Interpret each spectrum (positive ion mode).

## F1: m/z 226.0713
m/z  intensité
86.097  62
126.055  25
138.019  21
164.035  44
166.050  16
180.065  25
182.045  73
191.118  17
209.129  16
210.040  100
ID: Ion C10H12NO5+, likely [M+H]+ of C10H11NO5; structure open. Retention 98 s.
Assigned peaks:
126.055 C6H8NO2+
138.019 C6H4NO3+ (loss of C4H8O2)
164.035 C8H6NO3+ (loss of C2H6O2)
166.050 C8H8NO3+ (loss of C2H4O2)
180.065 C9H10NO3+ (loss of CH2O2)
182.045 C8H8NO4+ (loss of C2H4O)
210.040 C9H8NO5+ (loss of CH4)

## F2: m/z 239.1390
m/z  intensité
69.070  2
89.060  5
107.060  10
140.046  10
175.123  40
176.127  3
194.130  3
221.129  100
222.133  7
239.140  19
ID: Ion C12H19N2O3+, likely [M+H]+ of C12H18N2O3; structure open. Retention 126 s.
Assigned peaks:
107.060 C6H7N2+
175.123 C11H15N2+ (loss of CH2O2 + H2O)
221.129 C12H17N2O2+ (loss of H2O)
239.140 precursor

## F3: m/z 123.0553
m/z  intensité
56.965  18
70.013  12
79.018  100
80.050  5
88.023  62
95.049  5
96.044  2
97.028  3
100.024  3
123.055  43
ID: Ion C6H7N2O+, likely [M+H]+ of C6H6N2O; structure open. Likely class: Pyridines and derivatives. Retention 112 s.
Chance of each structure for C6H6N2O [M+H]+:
0.42 Nicotinamide, NC(=O)c1cccnc1
0.58 none of these
Assigned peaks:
79.018 C5H3O+ (loss of CH4N2)
80.050 C5H6N+ (loss of HNCO)
123.055 precursor

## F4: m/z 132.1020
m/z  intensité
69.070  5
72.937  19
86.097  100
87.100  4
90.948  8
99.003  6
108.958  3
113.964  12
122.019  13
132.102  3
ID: Ion formula C6H14NO2+; adduct and structure open. May be an in-source fragment. Retention 120 s.
Assigned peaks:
69.070 C5H9+ (loss of CH5NO2)
86.097 C5H12N+ (loss of CH2O2)
132.102 precursor

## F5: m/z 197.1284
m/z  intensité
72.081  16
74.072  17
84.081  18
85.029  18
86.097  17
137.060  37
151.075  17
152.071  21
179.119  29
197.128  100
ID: Ion formula C10H17N2O2+; adduct and structure open. May be an in-source fragment. Retention 66 s.
Assigned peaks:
72.081 C4H10N+
84.081 C5H10N+
85.029 C4H5O2+
86.097 C5H12N+
137.060 C8H9O2+ (loss of C2H8N2)
151.075 C9H11O2+ (loss of CH6N2)
152.071 C8H10NO2+ (loss of C2H7N)
179.119 C10H15N2O+ (loss of H2O)
197.128 precursor

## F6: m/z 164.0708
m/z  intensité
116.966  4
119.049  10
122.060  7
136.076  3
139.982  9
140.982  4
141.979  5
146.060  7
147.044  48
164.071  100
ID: Ion formula C9H10NO2+; adduct and structure open. Retention 99 s.
Chance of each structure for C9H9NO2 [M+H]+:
0.20 3-(4-hydroxyphenyl)prop-2-enamide, NC(=O)C=Cc1ccc(O)cc1
0.80 none of these
Assigned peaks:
119.049 C8H7O+ (loss of CH3NO)
122.060 C7H8NO+ (loss of C2H2O)
136.076 C8H10NO+ (loss of CO)
146.060 C9H8NO+ (loss of H2O)
147.044 C9H7O2+ (loss of NH3)
164.071 precursor

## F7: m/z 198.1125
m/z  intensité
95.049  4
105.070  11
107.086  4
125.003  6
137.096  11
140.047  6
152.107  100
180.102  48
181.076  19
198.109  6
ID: Ion formula C10H16NO3+; adduct and structure open. Retention 141 s.
Assigned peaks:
95.049 C6H7O+
105.070 C8H9+ (loss of C2H7NO3)
107.086 C8H11+ (loss of C2H5NO3)
137.096 C9H13O+ (loss of CH3NO2)
152.107 C9H14NO+ (loss of CH2O2)
180.102 C10H14NO2+ (loss of H2O)

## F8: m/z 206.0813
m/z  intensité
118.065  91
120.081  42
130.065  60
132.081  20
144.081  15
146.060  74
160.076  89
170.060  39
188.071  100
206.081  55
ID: Indolelactic acid, C11H11NO3, [M+H]+, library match (level 2). SMILES O=C(O)C(O)Cc1c[nH]c2ccccc12. Retention 149 s.
Assigned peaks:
118.065 C8H8N+ (loss of C3H4O3)
130.065 C9H8N+ indolylmethyl (quinolinium)
132.081 C9H10N+ (loss of C2H2O3)
144.081 C10H10N+ (loss of CH2O3)
146.060 C9H8NO+ (loss of C2H4O2)
160.076 C10H10NO+ (loss of CH2O2)
170.060 C11H8NO+ (loss of 2 H2O)
188.071 C11H10NO2+ (loss of H2O)
206.081 precursor

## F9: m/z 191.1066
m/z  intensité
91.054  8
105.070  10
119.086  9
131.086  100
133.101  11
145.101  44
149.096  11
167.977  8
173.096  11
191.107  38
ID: Ion formula C12H15O2+; adduct and structure open. May be an in-source fragment. Retention 152 s.
Assigned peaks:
91.054 C7H7+
105.070 C8H9+ (loss of C4H6O2)
119.086 C9H11+ (loss of C3H4O2)
131.086 C10H11+ (loss of C2H4O2)
133.101 C10H13+ (loss of C2H2O2)
145.101 C11H13+ (loss of CH2O2)
149.096 C10H13O+ (loss of C2H2O)
173.096 C12H13O+ (loss of H2O)
191.107 precursor

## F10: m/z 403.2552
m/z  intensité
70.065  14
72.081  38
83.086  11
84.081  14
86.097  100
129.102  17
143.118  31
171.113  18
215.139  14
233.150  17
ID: Ion C18H35N4O6+, likely [M+H]+ of C18H34N4O6; structure open. Likely class: Polypeptides. Retention 146 s.
Assigned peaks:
70.065 C4H8N+
72.081 C4H10N+
83.086 C6H11+
84.081 C5H10N+
86.097 C5H12N+
129.102 C6H13N2O+
143.118 C7H15N2O+
171.113 C8H15N2O2+
215.139 C10H19N2O3+
233.150 C10H21N2O4+

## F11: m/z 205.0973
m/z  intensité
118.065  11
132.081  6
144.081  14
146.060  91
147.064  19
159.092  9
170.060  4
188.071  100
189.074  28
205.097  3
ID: Level 2: Tryptophan | C11H12N2O2 | [M+H]+ | NC(Cc1c[nH]c2ccccc12)C(=O)O The isomer O=C(O)CNCc1c[nH]c2ccccc12 fits about as well. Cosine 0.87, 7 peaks. Retention 82 s.
Assigned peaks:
118.065 C8H8N+ (loss of C3H5NO2)
132.081 C9H10N+ (loss of C2H3NO2)
144.081 C10H10N+ (loss of CH3NO2)
146.060 C9H8NO+ (loss of C2H5NO)
159.092 C10H11N2+ (loss of CH2O2)
170.060 C11H8NO+ (loss of H2O + NH3)
188.071 C11H10NO2+ (loss of NH3)
205.097 precursor

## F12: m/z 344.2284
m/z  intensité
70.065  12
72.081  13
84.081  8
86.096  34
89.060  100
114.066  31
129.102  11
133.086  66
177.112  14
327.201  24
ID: Ion formula C14H34NO8+; adduct and structure open. Likely class: Organooxygen compounds. Retention 134 s.
Assigned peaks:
89.060 C4H9O2+
133.086 C6H13O3+
177.112 C8H17O4+
327.201 C14H31O8+ (loss of NH3)

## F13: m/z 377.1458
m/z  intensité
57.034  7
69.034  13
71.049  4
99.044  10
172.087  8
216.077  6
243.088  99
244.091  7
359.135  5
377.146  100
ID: Level 2: Riboflavin | C17H20N4O6 | [M+H]+ | Cc1cc2nc3c(O)nc(=O)nc-3n(CC(O)C(O)C(O)CO)c2cc1C. Retention 147 s.
Assigned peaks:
57.034 C3H5O+
69.034 C4H5O+
71.049 C4H7O+
99.044 C5H7O2+
172.087 C10H10N3+
216.077 C11H10N3O2+
359.135 C17H19N4O5+ (loss of H2O)
377.146 precursor

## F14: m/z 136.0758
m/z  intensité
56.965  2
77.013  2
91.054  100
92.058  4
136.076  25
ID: Ion formula C8H10NO+; adduct and structure open. Retention 90 s.
Assigned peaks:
91.054 C7H7+ (loss of CH3NO)
136.076 precursor

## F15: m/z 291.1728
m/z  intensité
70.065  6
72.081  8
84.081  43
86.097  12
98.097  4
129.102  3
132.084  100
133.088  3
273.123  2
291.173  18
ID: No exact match. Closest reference: Met-Leu, CSCCC(N)C(=O)NC(CC(C)C)C(=O)O ([M+H]+ 263.1424), shifted by +28.0313 (+C2H4). Formula C13H26N2O3S, [M+H]+. The link is tentative. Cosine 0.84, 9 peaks. Retention 131 s.
Assigned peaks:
70.065 C4H8N+
84.081 C5H10N+
86.097 C5H12N+
98.097 C6H12N+
132.084 C6H14NS+
291.173 precursor

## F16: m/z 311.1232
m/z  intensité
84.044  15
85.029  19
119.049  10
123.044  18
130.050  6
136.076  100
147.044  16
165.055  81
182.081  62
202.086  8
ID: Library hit: Glutamyltyrosine; C14H18N2O6; [M+H]+; NC(CCC(O)=NC(Cc1ccc(O)cc1)C(=O)O)C(=O)O. Retention 59 s.
Assigned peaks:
84.044 C4H6NO+
119.049 C8H7O+
123.044 C7H7O2+
130.050 C5H8NO3+
136.076 C8H10NO+ tyrosine immonium
147.044 C9H7O2+
165.055 C9H9O3+
182.081 C9H12NO3+
202.086 C12H12NO2+

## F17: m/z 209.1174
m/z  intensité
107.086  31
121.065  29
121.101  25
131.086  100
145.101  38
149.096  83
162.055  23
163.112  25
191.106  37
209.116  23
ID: Ion formula C12H17O3+; adduct and structure open. Retention 124 s.
Assigned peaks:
107.086 C8H11+
121.065 C8H9O+ (loss of C4H8O2)
121.101 C9H13+ (loss of C3H4O3)
131.086 C10H11+ (loss of C2H6O3)
145.101 C11H13+ (loss of CH2O2 + H2O)
149.096 C10H13O+ (loss of C2H4O2)
163.112 C11H15O+ (loss of CH2O2)
191.106 C12H15O2+ (loss of H2O)
209.116 precursor

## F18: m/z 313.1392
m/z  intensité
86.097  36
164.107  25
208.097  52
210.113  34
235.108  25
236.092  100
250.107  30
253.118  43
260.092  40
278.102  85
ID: Ion formula C14H21N2O6+; adduct and structure open. Retention 137 s.
Assigned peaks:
86.097 C5H12N+
164.107 C10H14NO+
208.097 C11H14NO3+
210.113 C11H16NO3+
235.108 C12H15N2O3+ (loss of C2H6O3)
236.092 C12H14NO4+ (loss of C2H7NO2)
250.107 C13H16NO4+ (loss of CH5NO2)
253.118 C12H17N2O4+ (loss of C2H4O2)
260.092 C14H14NO4+ (loss of 2 H2O + NH3)
278.102 C14H16NO5+ (loss of H2O + NH3)

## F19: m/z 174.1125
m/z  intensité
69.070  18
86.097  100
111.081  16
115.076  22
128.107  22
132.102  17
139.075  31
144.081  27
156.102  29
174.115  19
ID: Ion C8H16NO3+, likely [M+H]+ of C8H15NO3; structure open. Retention 86 s.
Chance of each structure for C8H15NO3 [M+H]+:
0.23 N-acetyl-l-leucine, CC(=O)NC(CC(C)C)C(=O)O
0.09 N-Acetyl-allo-isoleucine, CCC(C)C(NC(C)=O)C(=O)O
0.06 CC(=O)CC(C)NC(C)C(=O)O
0.04 N-acetyl-d-norleucine, CCCCC(NC(C)=O)C(=O)O
0.58 none of these
Assigned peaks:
69.070 C5H9+
86.097 C5H12N+ (loss of C3H4O3)
111.081 C7H11O+ (loss of CH5NO2)
115.076 C6H11O2+ (loss of C2H5NO)
128.107 C7H14NO+ (loss of CH2O2)
132.102 C6H14NO2+ (loss of C2H2O)
139.075 C8H11O2+ (loss of H2O + NH3)
156.102 C8H14NO2+ (loss of H2O)
174.115 precursor

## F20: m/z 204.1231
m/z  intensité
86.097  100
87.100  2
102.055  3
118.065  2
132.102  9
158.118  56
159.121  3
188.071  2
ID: Ion formula C9H18NO4+; adduct and structure open. Retention 156 s.
Assigned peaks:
86.097 C5H12N+
132.102 C6H14NO2+ (loss of C3H4O2)
158.118 C8H16NO2+ (loss of CH2O2)

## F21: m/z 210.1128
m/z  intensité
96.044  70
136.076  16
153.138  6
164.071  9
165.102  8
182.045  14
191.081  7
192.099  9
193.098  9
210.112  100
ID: Ion formula C11H16NO3+; adduct and structure open. Retention 72 s.
Assigned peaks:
96.044 C5H6NO+
136.076 C8H10NO+ (loss of C3H6O2)
164.071 C9H10NO2+ (loss of C2H6O)
210.112 precursor

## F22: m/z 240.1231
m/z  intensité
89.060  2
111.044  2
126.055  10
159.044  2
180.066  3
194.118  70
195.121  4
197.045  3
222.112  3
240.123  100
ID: Ion C12H18NO4+, likely [M+H]+ of C12H17NO4; structure open. Retention 138 s.
Assigned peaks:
126.055 C6H8NO2+
180.066 C9H10NO3+ (loss of C3H8O)
194.118 C11H16NO2+ (loss of CH2O2)
222.112 C12H16NO3+ (loss of H2O)
240.123 precursor

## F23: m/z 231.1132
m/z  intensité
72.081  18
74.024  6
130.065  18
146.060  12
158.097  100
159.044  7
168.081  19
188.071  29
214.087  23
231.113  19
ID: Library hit: Tetrahydroharman-3-carboxylic acid; C13H14N2O2; [M+H]+; CC1NC(C(=O)O)Cc2c1[nH]c1ccccc21. Retention 102 s.
Assigned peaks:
74.024 C2H4NO2+
130.065 C9H8N+ indolylmethyl (quinolinium)
146.060 C9H8NO+ (loss of C4H7NO)
158.097 C11H12N+ (loss of C2H3NO2)
168.081 C12H10N+ (loss of CH5NO2)
188.071 C11H10NO2+ (loss of C2H5N)
214.087 C13H12NO2+ (loss of NH3)
231.113 precursor

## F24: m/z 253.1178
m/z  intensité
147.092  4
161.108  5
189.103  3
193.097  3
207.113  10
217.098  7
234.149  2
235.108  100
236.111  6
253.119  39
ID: Ion C12H17N2O4+, likely [M+H]+ of C12H16N2O4; structure open. Retention 166 s.
Chance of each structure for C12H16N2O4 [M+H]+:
0.32 3-ethyl-2,5-pyrazinedipropanoic acid, CCc1nc(CCC(=O)O)cnc1CCC(=O)O
0.13 Cc1nc(CCC(=O)O)c(C)nc1CCC(=O)O
0.05 OCC1Cc2nc3c(nc2CO1)C(CO)OCC3
0.50 none of these
Assigned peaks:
147.092 C9H11N2+
161.108 C10H13N2+ (loss of C2H4O4)
207.113 C11H15N2O2+ (loss of CH2O2)
217.098 C12H13N2O2+ (loss of 2 H2O)
235.108 C12H15N2O3+ (loss of H2O)
253.119 precursor

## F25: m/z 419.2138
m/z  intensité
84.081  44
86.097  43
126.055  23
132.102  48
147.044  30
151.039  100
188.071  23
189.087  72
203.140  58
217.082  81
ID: Ion C17H31N4O8+, likely [M+H]+ of C17H30N4O8; structure open. Retention 64 s.
Assigned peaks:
84.081 C5H10N+
86.097 C5H12N+
126.055 C6H8NO2+
132.102 C6H14NO2+
147.044 C9H7O2+
151.039 C8H7O3+
188.071 C11H10NO2+
189.087 C7H13N2O4+
203.140 C9H19N2O3+
217.082 C8H13N2O5+

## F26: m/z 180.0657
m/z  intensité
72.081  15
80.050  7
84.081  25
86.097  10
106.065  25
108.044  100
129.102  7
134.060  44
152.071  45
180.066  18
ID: Ion formula C9H10NO3+; adduct and structure open. Retention 67 s.
Assigned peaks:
80.050 C5H6N+
106.065 C7H8N+ (loss of C2H2O3)
108.044 C6H6NO+ (loss of C3H4O2)
134.060 C8H8NO+ (loss of CH2O2)
152.071 C8H10NO2+ (loss of CO)
180.066 precursor

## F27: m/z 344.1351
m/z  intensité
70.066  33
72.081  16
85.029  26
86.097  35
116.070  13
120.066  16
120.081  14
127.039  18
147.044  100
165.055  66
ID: Ion formula C15H22NO8+; adduct and structure open. Retention 95 s.
Assigned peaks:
85.029 C4H5O2+
127.039 C6H7O3+
147.044 C9H7O2+
165.055 C9H9O3+

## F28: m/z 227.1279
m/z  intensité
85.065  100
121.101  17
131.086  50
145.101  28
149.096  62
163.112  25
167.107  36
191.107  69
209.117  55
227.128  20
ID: [M+H]+ of C12H18O4. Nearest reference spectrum 12-hydroxyjasmonic acid, O=C(O)CC1CCC(=O)C1CC=CCCO; the fit is partial, so an isomer is as likely. Retention 153 s.
Assigned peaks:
85.065 C5H9O+
131.086 C10H11+ (loss of C2H8O4)
145.101 C11H13+ (loss of CH6O4)
149.096 C10H13O+ (loss of C2H6O3)
163.112 C11H15O+ (loss of CH2O2 + H2O)
167.107 C10H15O2+ (loss of C2H4O2)
191.107 C12H15O2+ (loss of 2 H2O)
209.117 C12H17O3+ (loss of H2O)
227.128 precursor

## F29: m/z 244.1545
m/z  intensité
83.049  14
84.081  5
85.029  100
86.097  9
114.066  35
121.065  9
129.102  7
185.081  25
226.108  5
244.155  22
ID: [M+H]+ of CAR 5:1, C12H21NO4 (rule-based lipid annotation). Retention 70 s.
Assigned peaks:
83.049 C5H7O+
84.081 C5H10N+
85.029 C4H5O2+
86.097 C5H12N+
121.065 C8H9O+
185.081 C9H13O4+ (loss of C3H9N)
244.155 precursor

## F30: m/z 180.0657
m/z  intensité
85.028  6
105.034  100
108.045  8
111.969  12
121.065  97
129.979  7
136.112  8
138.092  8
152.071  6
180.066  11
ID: Ion formula C9H10NO3+; adduct and structure open. Retention 102 s.
Assigned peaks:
85.028 C4H5O2+ (loss of C5H5NO)
105.034 C7H5O+ (loss of C2H5NO2)
108.045 C6H6NO+ (loss of C3H4O2)
121.065 C8H9O+ (loss of CHNO2)
152.071 C8H10NO2+ (loss of CO)
180.066 precursor

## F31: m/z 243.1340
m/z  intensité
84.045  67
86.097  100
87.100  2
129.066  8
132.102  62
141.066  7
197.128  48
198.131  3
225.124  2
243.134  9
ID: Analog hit: Pyroglutamylvaline | CC(C)C(NC(=O)C1CCC(=O)N1)C(=O)O | [M+H]+ | delta +14.0157 | +CH2. Likely C11H18N2O4, observed as [M+H]+. Suggests one more CH2 (methylated form or homolog). The formula is firmer than the structure. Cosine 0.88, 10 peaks. Retention 134 s.
Assigned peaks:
84.045 C4H6NO+
86.097 C5H12N+
129.066 C5H9N2O2+
132.102 C6H14NO2+
197.128 C10H17N2O2+ (loss of CH2O2)
225.124 C11H17N2O3+ (loss of H2O)
243.134 precursor

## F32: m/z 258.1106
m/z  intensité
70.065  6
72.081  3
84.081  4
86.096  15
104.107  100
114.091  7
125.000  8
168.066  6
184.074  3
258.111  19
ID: [M]+ of C8H21NO6P. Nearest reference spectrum Glycero-3-phosphocholine, C[N+](C)(C)CCOP(=O)(O)OCC(O)CO; the fit is partial, so an isomer is as likely. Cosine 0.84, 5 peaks. Retention 63 s.
Assigned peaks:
86.096 C5H12N+
104.107 C5H14NO+
125.000 C2H6O4P+
184.074 C5H15NO4P+ (loss of C3H6O2)
258.111 precursor

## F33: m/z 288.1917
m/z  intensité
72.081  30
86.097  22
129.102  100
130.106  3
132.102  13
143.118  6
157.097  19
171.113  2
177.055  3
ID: Ion C13H26N3O4+, likely [M+H]+ of C13H25N3O4; structure open. Retention 125 s.
Chance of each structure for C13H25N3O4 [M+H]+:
0.32 Gly-Val-Leu, CC(C)CC(NC(=O)C(NC(=O)CN)C(C)C)C(=O)O
0.07 Gly-Val-Ile, CCC(C)C(NC(=O)C(NC(=O)CN)C(C)C)C(=O)O
0.61 none of these
Assigned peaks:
72.081 C4H10N+
86.097 C5H12N+
129.102 C6H13N2O+
132.102 C6H14NO2+
143.118 C7H15N2O+
157.097 C7H13N2O2+

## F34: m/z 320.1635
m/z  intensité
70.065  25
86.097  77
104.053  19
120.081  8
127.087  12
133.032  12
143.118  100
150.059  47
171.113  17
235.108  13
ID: Ion C13H26N3O4S+, likely [M+H]+ of C13H25N3O4S; structure open. Retention 130 s.
Chance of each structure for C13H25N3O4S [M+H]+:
0.21 Gly-Leu-Met, CSCCC(NC(=O)C(CC(C)C)NC(=O)CN)C(=O)O
0.04 Gly-Ile-Met, CCC(C)C(NC(=O)CN)C(=O)NC(CCSC)C(=O)O
0.75 none of these
Assigned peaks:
70.065 C4H8N+
86.097 C5H12N+
104.053 C4H10NS+
120.081 C8H10N+
127.087 C6H11N2O+
133.032 C5H9O2S+
143.118 C7H15N2O+
150.059 C5H12NO2S+
171.113 C8H15N2O2+

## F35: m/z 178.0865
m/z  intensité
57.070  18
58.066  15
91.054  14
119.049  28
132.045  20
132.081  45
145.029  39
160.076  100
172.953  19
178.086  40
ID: Ion formula C10H12NO2+; adduct and structure open. Retention 104 s.
Assigned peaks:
57.070 C4H9+
58.066 C3H8N+
91.054 C7H7+ (loss of C3H5NO2)
119.049 C8H7O+ (loss of C2H5NO)
132.045 C8H6NO+ (loss of C2H6O)
132.081 C9H10N+ (loss of CH2O2)
160.076 C10H10NO+ (loss of H2O)
178.086 precursor

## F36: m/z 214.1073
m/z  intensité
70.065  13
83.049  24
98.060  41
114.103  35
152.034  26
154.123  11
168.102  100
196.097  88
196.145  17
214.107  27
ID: Ion formula C10H16NO4+; adduct and structure open. Retention 61 s.
Assigned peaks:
70.065 C4H8N+
83.049 C5H7O+
98.060 C5H8NO+
152.034 C7H6NO3+ (loss of C3H10O)
168.102 C9H14NO2+ (loss of CH2O2)
196.097 C10H14NO3+ (loss of H2O)
214.107 precursor

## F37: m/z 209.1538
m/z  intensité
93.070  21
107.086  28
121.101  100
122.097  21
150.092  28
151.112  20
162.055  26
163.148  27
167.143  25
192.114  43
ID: Ion formula C13H21O2+; adduct and structure open. Retention 113 s.
Assigned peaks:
93.070 C7H9+
107.086 C8H11+
121.101 C9H13+ (loss of C4H8O2)
151.112 C10H15O+ (loss of C3H6O)
163.148 C12H19+ (loss of CH2O2)
167.143 C11H19O+ (loss of C2H2O)

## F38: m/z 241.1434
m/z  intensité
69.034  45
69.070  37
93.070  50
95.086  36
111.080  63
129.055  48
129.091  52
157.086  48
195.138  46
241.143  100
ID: Ion C13H21O4+, likely [M+H]+ of C13H20O4; structure open. Retention 166 s.
Assigned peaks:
69.034 C4H5O+
69.070 C5H9+
93.070 C7H9+
95.086 C7H11+
111.080 C7H11O+
129.055 C6H9O3+
129.091 C7H13O2+
157.086 C8H13O3+ (loss of C5H8O)
195.138 C12H19O2+ (loss of CH2O2)
241.143 precursor
